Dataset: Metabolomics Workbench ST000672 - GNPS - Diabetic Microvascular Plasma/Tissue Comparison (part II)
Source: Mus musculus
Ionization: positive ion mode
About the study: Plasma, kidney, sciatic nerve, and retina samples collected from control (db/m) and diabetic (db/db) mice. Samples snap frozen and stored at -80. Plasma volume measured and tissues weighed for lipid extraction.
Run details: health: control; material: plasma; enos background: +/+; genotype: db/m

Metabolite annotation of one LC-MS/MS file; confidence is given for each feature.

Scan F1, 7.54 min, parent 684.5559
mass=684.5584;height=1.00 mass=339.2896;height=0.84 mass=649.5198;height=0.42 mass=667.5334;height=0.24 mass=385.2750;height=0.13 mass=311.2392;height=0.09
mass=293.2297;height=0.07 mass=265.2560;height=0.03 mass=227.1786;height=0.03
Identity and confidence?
Head-group and chain ions give diacylglycerol: DG 18:1_22:6, C43H70O5, [M+NH4]+. Chain lengths come from the fragments; sn-positions and double-bond positions are open.
Peak assignments: 311.2392 C22H31O+ | 339.2896 C21H39O3+ | 385.2750 C25H37O3+ | 649.5198 C43H69O4+ (loss of H2O + NH3) | 667.5334 C43H71O5+ (loss of NH3) | 684.5584 C43H74NO5+ precursor

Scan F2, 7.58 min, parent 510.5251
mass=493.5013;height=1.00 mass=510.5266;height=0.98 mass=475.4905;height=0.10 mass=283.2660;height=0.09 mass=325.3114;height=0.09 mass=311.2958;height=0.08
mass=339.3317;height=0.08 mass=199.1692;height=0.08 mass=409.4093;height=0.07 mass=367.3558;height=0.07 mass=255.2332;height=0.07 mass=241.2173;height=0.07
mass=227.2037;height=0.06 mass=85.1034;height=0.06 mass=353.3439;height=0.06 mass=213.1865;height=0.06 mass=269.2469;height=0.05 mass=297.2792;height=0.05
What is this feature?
Ion formula C33H68NO2+; adduct and structure open.
Peak assignments: 199.1692 C12H23O2+ | 213.1865 C13H25O2+ | 241.2173 C15H29O2+ | 255.2332 C16H31O2+ | 269.2469 C17H33O2+ | 283.2660 C18H35O2+ | 297.2792 C19H37O2+ | 311.2958 C20H39O2+ | 325.3114 C21H41O2+ | 353.3439 C23H45O2+ | 367.3558 C24H47O2+ | 475.4905 C33H63O+ (loss of H2O + NH3) | 493.5013 C33H65O2+ (loss of NH3) | 510.5266 C33H68NO2+ precursor

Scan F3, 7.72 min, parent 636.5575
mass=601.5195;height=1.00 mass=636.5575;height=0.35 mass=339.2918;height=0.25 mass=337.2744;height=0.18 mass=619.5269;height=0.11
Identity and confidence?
diacylglycerol; DG 18:1_18:2; C39H70O5; [M+NH4]+.
Peak assignments: 337.2744 C21H37O3+ | 339.2918 C21H39O3+ | 601.5195 C39H69O4+ (loss of H2O + NH3) | 636.5575 C39H74NO5+ precursor

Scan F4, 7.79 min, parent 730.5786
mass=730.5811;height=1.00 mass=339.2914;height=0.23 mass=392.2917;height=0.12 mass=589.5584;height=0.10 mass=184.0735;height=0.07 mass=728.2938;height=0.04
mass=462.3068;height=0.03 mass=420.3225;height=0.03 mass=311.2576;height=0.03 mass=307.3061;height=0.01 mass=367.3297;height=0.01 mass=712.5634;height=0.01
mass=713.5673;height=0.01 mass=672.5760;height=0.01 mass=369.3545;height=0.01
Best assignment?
Ion formula C41H81NO7P+; adduct and structure open.
Peak assignments: 184.0735 C5H15NO4P+ | 311.2576 C19H35O3+ | 339.2914 C21H39O3+ | 392.2917 C20H43NO4P+ | 420.3225 C22H47NO4P+ | 589.5584 C39H73O3+ | 712.5634 C41H79NO6P+ (loss of H2O) | 730.5811 C41H81NO7P+ precursor

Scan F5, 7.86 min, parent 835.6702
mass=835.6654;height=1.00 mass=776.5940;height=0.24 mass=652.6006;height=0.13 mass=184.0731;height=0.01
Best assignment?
[M+Na]+ of SM 42:2;O2, C47H93N2O6P.
Peak assignments: 776.5940 C44H84NNaO6P+ (loss of C3H9N) | 835.6654 C47H93N2NaO6P+ precursor

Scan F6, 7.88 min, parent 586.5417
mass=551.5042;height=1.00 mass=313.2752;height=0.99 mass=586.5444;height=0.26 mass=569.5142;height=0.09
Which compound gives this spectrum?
Lipid: DG 16:0_16:0 (C35H68O5, [M+NH4]+).
Peak assignments: 313.2752 C19H37O3+ | 551.5042 C35H67O4+ (loss of H2O + NH3) | 569.5142 C35H69O5+ (loss of NH3) | 586.5444 C35H72NO5+ precursor

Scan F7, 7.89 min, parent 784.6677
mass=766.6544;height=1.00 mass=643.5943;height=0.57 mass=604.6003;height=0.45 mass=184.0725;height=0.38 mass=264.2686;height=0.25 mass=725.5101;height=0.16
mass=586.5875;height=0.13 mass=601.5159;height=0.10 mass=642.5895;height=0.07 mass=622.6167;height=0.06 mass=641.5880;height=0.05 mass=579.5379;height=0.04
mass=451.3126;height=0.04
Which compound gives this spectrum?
Ion C46H90NO8+; neutral C46H89NO8, RDBE 3; structure open.
Peak assignments: 184.0725 C9H12O4+• | 264.2686 C18H34N+ | 579.5379 C37H71O4+ | 604.6003 C44H76+• | 622.6167 C40H80NO3+ | 641.5880 C43H77O3+ | 766.6544 C46H88NO7+ (loss of H2O)

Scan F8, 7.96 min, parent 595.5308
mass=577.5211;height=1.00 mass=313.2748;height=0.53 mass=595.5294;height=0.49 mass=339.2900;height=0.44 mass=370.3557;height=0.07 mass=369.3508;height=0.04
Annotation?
Best ion formula, uncertain: C37H71O5+.
Peak assignments: 313.2748 C19H37O3+ | 339.2900 C21H39O3+ | 577.5211 C37H69O4+ (loss of H2O) | 595.5294 C37H71O5+ precursor

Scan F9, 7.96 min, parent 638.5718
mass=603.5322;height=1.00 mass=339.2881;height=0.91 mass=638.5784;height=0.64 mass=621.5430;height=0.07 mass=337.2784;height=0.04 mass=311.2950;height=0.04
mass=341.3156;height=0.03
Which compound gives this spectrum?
Level 3: DG 18:1_18:1 | C39H72O5 | [M+NH4]+.
Peak assignments: 311.2950 C20H39O2+ | 638.5784 C39H76NO5+ precursor

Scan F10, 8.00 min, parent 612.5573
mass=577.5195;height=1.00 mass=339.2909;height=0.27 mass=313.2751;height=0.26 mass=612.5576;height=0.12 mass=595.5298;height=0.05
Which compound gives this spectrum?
Fragments are those of a diacylglycerol. Mass fits DG 16:0_18:1, C37H70O5, as [M+NH4]+.
Peak assignments: 313.2751 C19H37O3+ | 339.2909 C21H39O3+ | 577.5195 C37H69O4+ (loss of H2O + NH3) | 595.5298 C37H71O5+ (loss of NH3) | 612.5576 C37H74NO5+ precursor

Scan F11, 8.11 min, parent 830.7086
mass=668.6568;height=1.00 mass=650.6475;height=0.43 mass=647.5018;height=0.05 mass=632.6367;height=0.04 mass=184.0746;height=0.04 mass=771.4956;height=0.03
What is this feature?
Likely formula C48H95NO9 ([M+H]+, ion C48H96NO9+). Class: Sphingolipids.
Peak assignments: 650.6475 C42H84NO3+ | 668.6568 C42H86NO4+

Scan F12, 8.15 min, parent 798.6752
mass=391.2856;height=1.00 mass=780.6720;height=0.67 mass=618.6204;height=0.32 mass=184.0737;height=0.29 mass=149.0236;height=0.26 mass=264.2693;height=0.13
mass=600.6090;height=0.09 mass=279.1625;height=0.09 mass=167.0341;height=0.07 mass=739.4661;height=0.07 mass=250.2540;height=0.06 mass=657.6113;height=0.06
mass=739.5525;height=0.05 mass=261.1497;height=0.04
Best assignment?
Likely formula C47H91NO8 ([M+H]+, ion C47H92NO8+).
Peak assignments: 149.0236 C8H5O3+ | 167.0341 C8H7O4+ | 184.0737 C9H12O4+• | 250.2540 C17H32N+ | 261.1497 C16H21O3+ | 264.2693 C18H34N+ | 391.2856 C24H39O4+ | 600.6090 C41H78NO+ | 618.6204 C41H80NO2+ | 780.6720 C47H90NO7+ (loss of H2O)

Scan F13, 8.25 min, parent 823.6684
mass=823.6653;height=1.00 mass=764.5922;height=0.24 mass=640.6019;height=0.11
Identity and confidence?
[M+Na]+ of SM 41:1;O2, C46H93N2O6P.
Peak assignments: 764.5922 C43H84NNaO6P+ (loss of C3H9N) | 823.6653 C46H93N2NaO6P+ precursor

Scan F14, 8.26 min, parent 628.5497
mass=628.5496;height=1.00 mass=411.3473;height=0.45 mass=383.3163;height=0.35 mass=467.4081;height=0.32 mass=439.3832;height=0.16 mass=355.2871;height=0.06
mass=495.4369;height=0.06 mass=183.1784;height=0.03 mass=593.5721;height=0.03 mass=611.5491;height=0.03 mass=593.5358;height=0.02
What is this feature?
[M+NH4]+ of TG 34:0, C37H70O6 (rule-based lipid annotation). Sum composition; the individual chains are not resolved.
Peak assignments: 355.2871 C21H39O4+ | 383.3163 C23H43O4+ | 411.3473 C25H47O4+ | 467.4081 C29H55O4+ | 628.5496 C37H74NO6+ precursor

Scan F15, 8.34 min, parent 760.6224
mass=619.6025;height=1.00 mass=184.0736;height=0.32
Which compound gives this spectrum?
Ion formula C43H87NO7P+; adduct and structure open. Class: Glycerophospholipids.
Peak assignments: 184.0736 C5H15NO4P+ | 619.6025 C41H79O3+

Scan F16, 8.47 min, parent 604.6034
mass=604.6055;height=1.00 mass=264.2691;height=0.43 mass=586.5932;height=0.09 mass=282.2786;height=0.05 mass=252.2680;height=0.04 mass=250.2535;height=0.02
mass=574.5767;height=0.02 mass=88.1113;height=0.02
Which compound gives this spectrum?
Ion formula C40H78NO2+; adduct and structure open.
Peak assignments: 88.1113 C5H14N+ | 250.2535 C17H32N+ | 252.2680 C17H34N+ | 264.2691 C18H34N+ | 282.2786 C18H36NO+ | 586.5932 C40H76NO+ (loss of H2O) | 604.6055 C40H78NO2+ precursor

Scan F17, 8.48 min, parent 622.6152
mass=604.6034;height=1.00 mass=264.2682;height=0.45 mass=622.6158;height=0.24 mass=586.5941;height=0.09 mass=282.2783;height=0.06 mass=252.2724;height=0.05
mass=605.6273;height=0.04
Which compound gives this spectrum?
[M+H]+ of Cer 18:1;O2/22:0, C40H79NO3 (rule-based lipid annotation).
Peak assignments: 264.2682 C18H34N+ | 282.2783 C18H36NO+ | 586.5941 C40H76NO+ (loss of 2 H2O) | 604.6034 C40H78NO2+ (loss of H2O) | 622.6158 C40H80NO3+ precursor

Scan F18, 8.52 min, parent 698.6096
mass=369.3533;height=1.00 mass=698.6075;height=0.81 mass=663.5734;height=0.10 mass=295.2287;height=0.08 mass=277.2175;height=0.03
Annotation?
Likely formula C45H76O4 ([M+NH4]+, ion C45H80NO4+). Class: Steroids and steroid derivatives.
Peak assignments: 295.2287 C18H31O3+ | 369.3533 C27H45+ | 663.5734 C45H75O3+ (loss of H2O + NH3) | 698.6075 C45H80NO4+ precursor

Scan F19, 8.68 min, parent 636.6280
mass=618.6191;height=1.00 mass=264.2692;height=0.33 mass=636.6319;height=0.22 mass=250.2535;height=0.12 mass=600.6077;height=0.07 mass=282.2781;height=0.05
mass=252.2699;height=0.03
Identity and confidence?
Lipid: Cer 41:1;O2 (C41H81NO3, [M+H]+).
Peak assignments: 250.2535 C17H32N+ | 264.2692 C18H34N+ | 600.6077 C41H78NO+ (loss of 2 H2O) | 618.6191 C41H80NO2+ (loss of H2O) | 636.6319 C41H82NO3+ precursor

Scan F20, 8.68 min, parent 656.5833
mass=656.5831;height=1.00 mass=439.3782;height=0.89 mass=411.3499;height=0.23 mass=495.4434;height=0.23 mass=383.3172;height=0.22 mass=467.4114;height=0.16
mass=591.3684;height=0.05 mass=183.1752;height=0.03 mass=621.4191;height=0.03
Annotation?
triacylglycerol; TG 36:0; C39H74O6; [M+NH4]+.
Peak assignments: 383.3172 C23H43O4+ | 411.3499 C25H47O4+ | 439.3782 C27H51O4+ | 467.4114 C29H55O4+ | 495.4434 C31H59O4+ | 656.5831 C39H78NO6+ precursor

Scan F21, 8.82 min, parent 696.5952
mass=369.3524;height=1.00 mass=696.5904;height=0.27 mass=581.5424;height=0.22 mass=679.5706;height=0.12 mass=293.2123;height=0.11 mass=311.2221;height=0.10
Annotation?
Ion formula C45H78NO4+; adduct and structure open. Class: Steroids and steroid derivatives.
Peak assignments: 293.2123 C18H29O3+ | 311.2221 C18H31O4+ | 369.3524 C27H45+ | 679.5706 C45H75O4+ (loss of NH3) | 696.5904 C45H78NO4+ precursor

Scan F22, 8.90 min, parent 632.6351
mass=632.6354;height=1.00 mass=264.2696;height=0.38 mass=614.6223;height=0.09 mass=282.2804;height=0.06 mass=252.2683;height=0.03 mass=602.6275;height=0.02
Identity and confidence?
Ion formula C42H82NO2+; adduct and structure open. Class: Sphingolipids.
Peak assignments: 252.2683 C17H34N+ | 264.2696 C18H34N+ | 282.2804 C18H36NO+ | 602.6275 C41H80NO+ (loss of CH2O) | 614.6223 C42H80NO+ (loss of H2O) | 632.6354 C42H82NO2+ precursor

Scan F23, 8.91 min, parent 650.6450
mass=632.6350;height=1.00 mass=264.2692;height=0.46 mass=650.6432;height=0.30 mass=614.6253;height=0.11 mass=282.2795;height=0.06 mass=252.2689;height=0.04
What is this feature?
Lipid: Cer 18:1;O2/24:0 (C42H83NO3, [M+H]+).
Peak assignments: 252.2689 C17H34N+ | 264.2692 C18H34N+ | 282.2795 C18H36NO+ | 614.6253 C42H80NO+ (loss of 2 H2O) | 632.6350 C42H82NO2+ (loss of H2O) | 650.6432 C42H84NO3+ precursor

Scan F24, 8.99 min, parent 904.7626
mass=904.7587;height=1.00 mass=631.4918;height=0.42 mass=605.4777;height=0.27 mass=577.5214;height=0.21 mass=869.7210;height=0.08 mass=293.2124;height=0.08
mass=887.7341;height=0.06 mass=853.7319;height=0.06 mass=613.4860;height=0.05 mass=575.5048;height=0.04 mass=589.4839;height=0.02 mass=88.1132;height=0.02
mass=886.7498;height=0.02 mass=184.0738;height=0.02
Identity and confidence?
Tentative: TG 52:4;O2 (C55H98O8, [M+NH4]+).
Peak assignments: 293.2124 C18H29O3+ | 589.4839 C37H65O5+ | 605.4777 C37H65O6+ | 631.4918 C39H67O6+ | 904.7587 C55H102NO8+ precursor

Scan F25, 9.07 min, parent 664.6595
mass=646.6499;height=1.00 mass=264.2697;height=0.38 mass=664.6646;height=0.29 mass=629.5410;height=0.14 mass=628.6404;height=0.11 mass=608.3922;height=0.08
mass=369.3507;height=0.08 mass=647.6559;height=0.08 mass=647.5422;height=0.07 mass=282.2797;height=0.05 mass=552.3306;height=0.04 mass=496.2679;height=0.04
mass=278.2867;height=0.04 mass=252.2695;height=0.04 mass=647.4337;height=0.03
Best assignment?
Cer 18:1;O2/25:0, C43H85NO3, [M+H]+; ceramide by its class-specific fragments. Double-bond positions are not determined.
Peak assignments: 264.2697 C18H34N+ | 282.2797 C18H36NO+ | 628.6404 C43H82NO+ (loss of 2 H2O) | 646.6499 C43H84NO2+ (loss of H2O) | 664.6646 C43H86NO3+ precursor

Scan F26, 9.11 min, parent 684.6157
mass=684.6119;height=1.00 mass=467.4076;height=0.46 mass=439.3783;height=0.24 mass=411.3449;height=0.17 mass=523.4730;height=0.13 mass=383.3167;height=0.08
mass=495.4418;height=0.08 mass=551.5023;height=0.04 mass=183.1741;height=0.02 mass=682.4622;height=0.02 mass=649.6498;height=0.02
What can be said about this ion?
triacylglycerol; TG 38:0; C41H78O6; [M+NH4]+.
Peak assignments: 183.1741 C12H23O+ | 383.3167 C23H43O4+ | 439.3783 C27H51O4+ | 495.4418 C31H59O4+ | 523.4730 C33H63O4+ | 551.5023 C35H67O4+ | 684.6119 C41H82NO6+ precursor

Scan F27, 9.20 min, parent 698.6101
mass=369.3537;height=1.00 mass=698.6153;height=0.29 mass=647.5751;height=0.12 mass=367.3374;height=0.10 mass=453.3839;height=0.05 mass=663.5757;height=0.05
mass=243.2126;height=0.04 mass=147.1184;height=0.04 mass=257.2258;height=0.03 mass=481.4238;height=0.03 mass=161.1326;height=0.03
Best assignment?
Likely formula C45H76O4 ([M+NH4]+, ion C45H80NO4+). Class: Steroids and steroid derivatives.
Peak assignments: 367.3374 C27H43+ | 369.3537 C27H45+ | 663.5757 C45H75O3+ (loss of H2O + NH3) | 698.6153 C45H80NO4+ precursor

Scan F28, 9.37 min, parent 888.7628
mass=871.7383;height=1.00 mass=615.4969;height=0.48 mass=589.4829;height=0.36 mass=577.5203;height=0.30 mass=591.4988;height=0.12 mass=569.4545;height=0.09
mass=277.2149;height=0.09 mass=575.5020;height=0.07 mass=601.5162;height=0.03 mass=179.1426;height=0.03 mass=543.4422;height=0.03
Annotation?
Likely formula C55H98O7 ([M+NH4]+, ion C55H102NO7+). Class: Glycerolipids.
Peak assignments: 575.5020 C37H67O4+ | 577.5203 C37H69O4+ | 589.4829 C37H65O5+ | 591.4988 C37H67O5+ | 615.4969 C39H67O5+ | 871.7383 C55H99O7+ (loss of NH3)

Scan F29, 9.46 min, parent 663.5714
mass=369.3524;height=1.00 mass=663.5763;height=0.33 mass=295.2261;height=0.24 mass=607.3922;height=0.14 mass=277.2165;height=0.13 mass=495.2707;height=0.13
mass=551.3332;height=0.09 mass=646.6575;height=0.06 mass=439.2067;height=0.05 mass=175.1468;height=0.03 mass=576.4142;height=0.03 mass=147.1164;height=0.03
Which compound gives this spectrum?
Ion formula C45H75O3+; adduct and structure open. Another ion of the same compound would help confirm this.
Peak assignments: 277.2165 C18H29O2+ | 295.2261 C18H31O3+ | 369.3524 C27H45+ | 663.5763 C45H75O3+ precursor
